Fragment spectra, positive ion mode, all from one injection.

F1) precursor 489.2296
[244.0925]=1000 = C9H14N3O5+
[87.0554]=712 = C3H7N2O+
[102.0549]=526 = C4H8NO2+
[246.1443]=454 = C10H20N3O4+
[226.0824]=452 = C9H12N3O4+
[216.0977]=444 = C8H14N3O4+
[86.0966]=443 = C5H12N+
[212.0915]=399 = C10H14NO4+
[88.0394]=294 = C3H6NO2+
[359.1195]=285 = C13H19N4O8+
[229.1184]=268 = C10H17N2O4+
[227.0661]=227 = C9H11N2O5+
[199.0714]=208 = C8H11N2O4+
[84.0445]=195 = C4H6NO+
ID: Likely formula C19H32N6O9 ([M+H]+, ion C19H33N6O9+). RT 0.9 min.
Chance of each structure for C19H32N6O9 [M+H]+: CCC(C)C(NC(=O)C(CC(N)=O)NC(=O)C(CCC(=O)O)NC(=O)C(N)CC(N)=O)C(=O)O, p=0.10 | CC(C)CC(NC(=O)C(CC(N)=O)NC(=O)C(CCC(=O)O)NC(=O)C(N)CC(N)=O)C(=O)O (in silico), p=0.08 | something else, p=0.82

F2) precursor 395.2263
[395.2265]=1000 = C17H32N4NaO5+ (precursor)
[311.1591]=405
[169.0578]=404 = C5H10N2NaO3+
[151.0481]=301 = C5H8N2NaO2+
[350.2054]=262 = C16H29N3NaO4+
[350.1512]=241
[152.0318]=205 = C5H7NNaO3+
[86.0964]=201 = C5H12N+
[70.0654]=163 = C4H8N+
[120.0807]=101 = C8H10N+
[84.0808]=89 = C5H10N+
[267.1671]=89
[310.1821]=85
[378.1996]=65 = C17H29N3NaO5+
ID: Likely formula C17H32N4O5 ([M+Na]+, ion C17H32N4NaO5+). RT 0.9 min.

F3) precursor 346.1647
[346.1663]=1000 = C19H24NO5+ (precursor)
[285.1360]=285 = C17H19NO3+•
[285.0987]=269 = C16H15NO4+•
[246.1126]=148 = C14H16NO3+
[132.0444]=134 = C8H6NO+
[101.0597]=74 = C5H9O2+
[185.0834]=73 = C12H11NO+•
[186.0914]=71 = C12H12NO+
[286.1425]=52 = C17H20NO3+
[284.1302]=47
[55.0547]=45 = C4H7+
[302.1239]=43
[259.1196]=34 = C15H17NO3+•
[72.0811]=32 = C4H10N+
ID: Best formula C19H23NO5 as [M+H]+; not identified further. RT 1.0 min.

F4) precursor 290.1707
[74.0603]=1000 = C3H8NO+
[159.0765]=750 = C6H11N2O3+
[86.0965]=671 = C5H12N+
[132.1019]=514 = C6H14NO2+
[189.1237]=504 = C8H17N2O3+
[131.0816]=492 = C5H11N2O2+
[143.1180]=426 = C7H15N2O+
[132.0653]=246 = C5H10NO3+
[70.0654]=241 = C4H8N+
[144.1017]=226 = C7H14NO2+
[86.0602]=163 = C4H8NO+
[84.0445]=162 = C4H6NO+
[245.1500]=146 = C11H21N2O4+
[113.0710]=116 = C5H9N2O+
ID: Likely formula C12H23N3O5 ([M+H]+, ion C12H24N3O5+). RT 1.0 min.
Chance of each structure for C12H23N3O5 [M+H]+: Thr-Gly-Leu, CC(C)CC(NC(=O)CNC(=O)C(N)C(C)O)C(=O)O, p=0.29 | Thr-Gly-Ile, CCC(C)C(NC(=O)CNC(=O)C(N)C(C)O)C(=O)O, p=0.13 | something else, p=0.58

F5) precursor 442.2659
[70.0654]=1000 = C4H8N+
[169.1335]=752 = C9H17N2O+
[197.1284]=502 = C10H17N2O2+
[329.1808]=354 = C14H25N4O5+
[211.1442]=323 = C11H19N2O2+
[442.2697]=251 = C20H36N5O6+ (precursor)
[72.0811]=246 = C4H10N+
[183.1490]=218 = C10H19N2O+
[86.0965]=191 = C5H12N+
[133.0610]=142 = C4H9N2O3+
[310.2126]=123 = C16H28N3O3+
[232.1298]=83 = C9H18N3O4+
[110.0717]=38
[215.1384]=36
ID: Likely formula C20H35N5O6 ([M+H]+, ion C20H36N5O6+). RT 1.0 min.
Chance of each structure for C20H35N5O6 [M+H]+: CCC(C)C(N)C(=O)N1CCCC1C(=O)NC(C(=O)NC(CC(N)=O)C(=O)O)C(C)C (in silico), p=0.06 | CC(C)CC(N)C(=O)N1CCCC1C(=O)NC(C(=O)NC(CC(N)=O)C(=O)O)C(C)C (in silico), p=0.06 | something else, p=0.88

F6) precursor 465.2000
[70.0655]=1000 = C4H8N+
[302.1340]=300 = C12H20N3O6+
[136.0757]=249 = C8H10NO+
[213.0874]=89 = C9H13N2O4+
[127.0868]=83 = C6H11N2O+
[465.1939]=64 = C21H29N4O8+ (precursor)
[233.1289]=64 = C13H17N2O2+
[261.1228]=63 = C14H17N2O3+
[284.1227]=60
[86.0964]=58 = C5H12N+
[185.0933]=55
[410.2069]=49
[72.0810]=47 = C4H10N+
[313.9245]=46
ID: Likely formula C21H28N4O8 ([M+H]+, ion C21H29N4O8+). RT 1.0 min.
Chance of each structure for C21H28N4O8 [M+H]+: CC(NC(=O)C(CC(=O)O)NC(=O)C1CCCN1C(=O)C(N)Cc1ccc(O)cc1)C(=O)O (in silico), p=0.19 | something else, p=0.81

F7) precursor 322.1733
[322.1738]=1000 = C14H25N3NaO4+ (precursor)
[209.0899]=767 = C8H14N2NaO3+
[60.0561]=315
[70.0655]=313 = C4H8N+
[305.1609]=262
[72.0810]=87 = C4H10N+
[154.0847]=86 = C6H13NNaO2+
[84.0809]=80 = C5H10N+
[191.0792]=75 = C8H12N2NaO2+
[136.0760]=69 = C8H10NO+
[162.0554]=64 = C9H8NO2+
[158.0923]=61 = C6H12N3O2+
[86.0965]=61 = C5H12N+
[112.0366]=56 = C3H7NNaO2+
ID: Likely formula C14H25N3O4 ([M+Na]+, ion C14H25N3NaO4+). Another ion of the same compound would help confirm this. RT 1.0 min.

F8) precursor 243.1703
[243.1704]=1000 = C12H23N2O3+ (precursor)
[165.1389]=229 = C10H17N2+
[225.1600]=184 = C12H21N2O2+
[207.1487]=151 = C12H19N2O+
[84.0809]=114 = C5H10N+
[86.0966]=107 = C5H12N+
[70.0655]=101 = C4H8N+
[151.1230]=89 = C9H15N2+
[195.1497]=66 = C11H19N2O+
[179.1543]=60 = C11H19N2+
[126.0219]=36
[225.1241]=35
[198.1128]=31 = C10H16NO3+
[227.0851]=28
ID: The ion is C12H23N2O3+. RT 1.1 min.

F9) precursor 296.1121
[86.0966]=1000 = C5H12N+
[132.0807]=725 = C9H10N+
[250.1071]=614 = C13H16NO4+
[296.1113]=402 = C14H18NO6+ (precursor)
[178.0863]=316 = C10H12NO2+
[84.0808]=221 = C5H10N+
[114.0548]=186 = C5H8NO2+
[70.0654]=175 = C4H8N+
[120.0804]=78 = C8H10N+
[130.0864]=73 = C6H12NO2+
[107.0494]=69 = C7H7O+
[261.0762]=63 = C14H13O5+
[87.0998]=56
[69.0706]=43 = C5H9+
ID: Likely formula C14H17NO6 ([M+H]+, ion C14H18NO6+). Class: Carboxylic acids and derivatives. RT 1.1 min.

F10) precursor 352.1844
[162.0550]=1000 = C9H8NO2+
[308.1580]=918 = C13H23N3NaO4+
[195.0740]=837 = C7H12N2NaO3+
[352.1847]=684 = C15H27N3NaO5+ (precursor)
[120.0809]=231 = C8H10N+
[190.0500]=155 = C10H8NO3+
[239.1007]=131 = C9H16N2NaO4+
[70.0655]=114 = C4H8N+
[122.0714]=106 = C6H8N3+
[240.0952]=65 = C8H15N3NaO4+
[110.0713]=54 = C5H8N3+
[116.0709]=52 = C5H10NO2+
[84.0810]=47 = C5H10N+
[98.0213]=47 = C2H5NNaO2+
ID: Likely formula C15H27N3O5 ([M+Na]+, ion C15H27N3NaO5+). RT 1.1 min.

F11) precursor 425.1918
[389.1703]=1000 = C20H25N2O6+
[70.0655]=292 = C4H8N+
[81.0336]=213 = C5H5O+
[86.0965]=198 = C5H12N+
[196.0967]=184 = C10H14NO3+
[214.1073]=172 = C10H16NO4+
[263.1404]=144
[136.0757]=143 = C8H10NO+
[407.1824]=64 = C20H27N2O7+
[232.1172]=64 = C10H18NO5+
[110.0714]=59
[249.1601]=47 = C14H21N2O2+
[244.0980]=42
[390.1732]=42
ID: Likely formula C20H28N2O8 ([M+H]+, ion C20H29N2O8+). Class: Carboxylic acids and derivatives. RT 1.1 min.
Chance of each structure for C20H28N2O8 [M+H]+: O=C(O)C(Cc1ccccc1)NC(=O)C1CCCN1CC(=O)C(O)C(O)C(O)CO (in silico), p=0.10 | O=C(O)C(Cc1ccccc1)NC(=O)C1CCCN1CC1(O)OC(CO)C(O)C1O (in silico), p=0.09 | something else, p=0.81

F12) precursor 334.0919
[162.0549]=1000 = C9H8NO2+
[190.0497]=149 = C10H8NO3+
[109.0284]=134 = C6H5O2+
[81.0336]=114 = C5H5O+
[69.0337]=63 = C4H5O+
[70.0653]=60 = C4H8N+
[99.0439]=55 = C5H7O2+
[86.0965]=51
[130.0863]=49
[334.0910]=44 = C16H16NO7+ (precursor)
[72.0811]=40
[178.2017]=32
[221.0927]=31
[74.0805]=28
ID: Tentative composition C16H16NO7+. Another ion of the same compound would help confirm this. RT 1.1 min.

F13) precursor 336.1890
[336.1895]=1000 = C15H27N3NaO4+ (precursor)
[237.1209]=617 = C10H18N2NaO3+
[140.0683]=200 = C5H11NNaO2+
[206.1172]=132 = C12H16NO2+
[138.0526]=113 = C5H9NNaO2+
[162.0553]=93 = C9H8NO2+
[70.0653]=80 = C4H8N+
[219.1110]=75 = C10H16N2NaO2+
[84.0810]=67 = C5H10N+
[72.0810]=27 = C4H10N+
[146.0596]=24
[221.0569]=23
[127.0865]=23
[145.1493]=23
ID: Likely formula C15H27N3O4 ([M+Na]+, ion C15H27N3NaO4+). RT 1.1 min.
Chance of each structure for C15H27N3O4 [M+Na]+: Pro-Val-Val, CC(C)C(NC(=O)C(NC(=O)C1CCCN1)C(C)C)C(=O)O, p=0.19 | something else, p=0.81

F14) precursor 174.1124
[156.1020]=1000 = C8H14NO2+
[70.0653]=326 = C4H8N+
[86.0060]=224
[146.0600]=211
[130.0653]=189
[116.0702]=139 = C5H10NO2+
[128.0164]=132
[60.0560]=115
[69.0702]=66 = C5H9+
[157.0761]=60
[132.0114]=60
[130.0978]=56
[138.0913]=50 = C8H12NO+
[174.1136]=49 = C8H16NO3+ (precursor)
ID: Likely formula C8H15NO3 ([M+H]+, ion C8H16NO3+). RT 1.1 min.
Chance of each structure for C8H15NO3 [M+H]+: swainsonine, OC1CN2CCCC(O)C2C1O, p=0.11 | 1-(1-hydroxypropyl)pyrrolidine-2-carboxylic acid, CCC(O)N1CCCC1C(=O)O, p=0.08 | 1-(hydroxymethyl)-2,3,5,6,7,8-hexahydropyrrolizine-1,2-diol, OCC1(O)C(O)CN2CCCC21, p=0.05 | something else, p=0.76

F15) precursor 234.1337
[90.0550]=1000 = C3H8NO2+
[198.1125]=350 = C10H16NO3+
[234.1345]=255 = C10H20NO5+ (precursor)
[216.1233]=224 = C10H18NO4+
[109.0648]=177 = C7H9O+
[138.0915]=169 = C8H12NO+
[74.0604]=145 = C3H8NO+
[99.0804]=111 = C6H11O+
[116.0341]=109 = C4H6NO3+
[81.0702]=84 = C6H9+
[86.0965]=75 = C5H12N+
[72.0447]=66 = C3H6NO+
[72.0811]=53 = C4H10N+
[83.0856]=48 = C6H11+
ID: Likely formula C10H19NO5 ([M+H]+, ion C10H20NO5+). RT 1.2 min.
Chance of each structure for C10H19NO5 [M+H]+: CC(O)C(C)(C)C(O)C(=O)NCCC(=O)O, p=0.20 | CCC(C)(CO)C(O)C(=O)NCCC(=O)O (in silico), p=0.10 | CC(C)(CCO)C(O)C(=O)NCCC(=O)O, p=0.03 | something else, p=0.67

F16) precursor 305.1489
[144.0808]=1000 = C10H10N+
[100.0756]=645 = C5H10NO+
[146.0812]=507 = C6H12NO3+
[85.0285]=177 = C4H5O2+
[84.0811]=160 = C5H10N+
[86.0965]=157 = C5H12N+
[259.1645]=146
[143.0704]=99 = C7H11O3+
[70.0655]=75 = C4H8N+
[305.1448]=71
[125.0597]=69 = C7H9O2+
[69.0339]=62 = C4H5O+
[244.9923]=59
[156.0808]=57 = C11H10N+
ID: The ion is C16H21N2O4+. Another ion of the same compound would help confirm this. RT 1.2 min.

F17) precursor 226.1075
[226.1075]=1000 = C11H16NO4+ (precursor)
[180.1019]=836 = C10H14NO2+
[86.0966]=198 = C5H12N+
[161.1074]=180
[134.0966]=152 = C9H12N+
[208.0962]=54 = C11H14NO3+
[162.1100]=54
[84.0809]=32
[181.1044]=30
[126.0547]=26
[181.0487]=25
[210.0766]=23
[121.0643]=21
[147.0916]=21
ID: Likely formula C11H15NO4 ([M+H]+, ion C11H16NO4+). RT 1.2 min.

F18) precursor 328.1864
[328.1861]=1000 = C15H26N3O5+ (precursor)
[282.1807]=633 = C14H24N3O3+
[110.0712]=394 = C5H8N3+
[268.0598]=151
[95.0604]=131 = C5H7N2+
[70.0653]=113 = C4H8N+
[156.0764]=53 = C6H10N3O2+
[99.0916]=52
[267.1692]=50 = C14H23N2O3+
[72.0810]=30 = C4H10N+
[86.0965]=28 = C5H12N+
[283.1853]=28
[112.0868]=26 = C5H10N3+
[284.1960]=26 = C14H26N3O3+
ID: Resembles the [M+H]+ spectrum of a known compound (CCCCCCCCC(=O)NC(Cc1c[nH]cn1)C(=O)O, m/z 296.1969); the precursor differs by +O2. (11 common, 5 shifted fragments) Ion C15H26N3O5+, neutral C15H25N3O5. The link is tentative. RT 1.3 min.

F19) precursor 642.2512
[156.0767]=1000 = C6H10N3O2+
[235.1190]=745 = C11H15N4O2+
[110.0712]=565 = C5H8N3+
[253.1295]=554 = C11H17N4O3+
[70.0654]=454 = C4H8N+
[207.1239]=58 = C10H15N4O+
[166.0617]=58 = C7H8N3O2+
[247.1082]=46 = C13H15N2O3+
[138.0657]=38
[396.1998]=36
[200.8510]=30
ID: Likely formula C29H35N7O10 ([M+H]+, ion C29H36N7O10+). RT 1.3 min.
Chance of each structure for C29H35N7O10 [M+H]+: O=C(O)CC(NC(=O)C(Cc1ccc(O)cc1)NC(=O)C1CCC(=O)N1)C(=O)N1CCCC1C(=O)NC(Cc1cnc[nH]1)C(=O)O (in silico), p=0.15 | O=C(O)CC(NC(=O)C1CCC(=O)N1)C(=O)NC(Cc1ccc(O)cc1)C(=O)N1CCCC1C(=O)NC(Cc1cnc[nH]1)C(=O)O (in silico), p=0.08 | something else, p=0.77

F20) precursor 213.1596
[213.1594]=1000 = C11H21N2O2+ (precursor)
[195.1492]=334 = C11H19N2O+
[165.1385]=298 = C10H17N2+
[151.1230]=232 = C9H15N2+
[70.0654]=174 = C4H8N+
[119.0854]=63 = C9H11+
[171.0916]=45
[149.0961]=45 = C10H13O+
[116.0703]=43 = C5H10NO2+
[195.1011]=43
[72.0809]=40 = C4H10N+
[147.0804]=35
[177.0909]=33
[107.0851]=21 = C8H11+
ID: The ion is C11H21N2O2+. RT 1.3 min.

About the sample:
Source: Homo sapiens
Instrument: Q Exactive
Study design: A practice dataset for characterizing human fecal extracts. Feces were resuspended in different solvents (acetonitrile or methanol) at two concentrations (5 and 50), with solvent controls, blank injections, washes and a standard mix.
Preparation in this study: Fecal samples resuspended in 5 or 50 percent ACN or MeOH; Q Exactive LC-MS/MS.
Extract: 5% acetonitrile
Material: feces
Data set: Fecal characterization test dataset
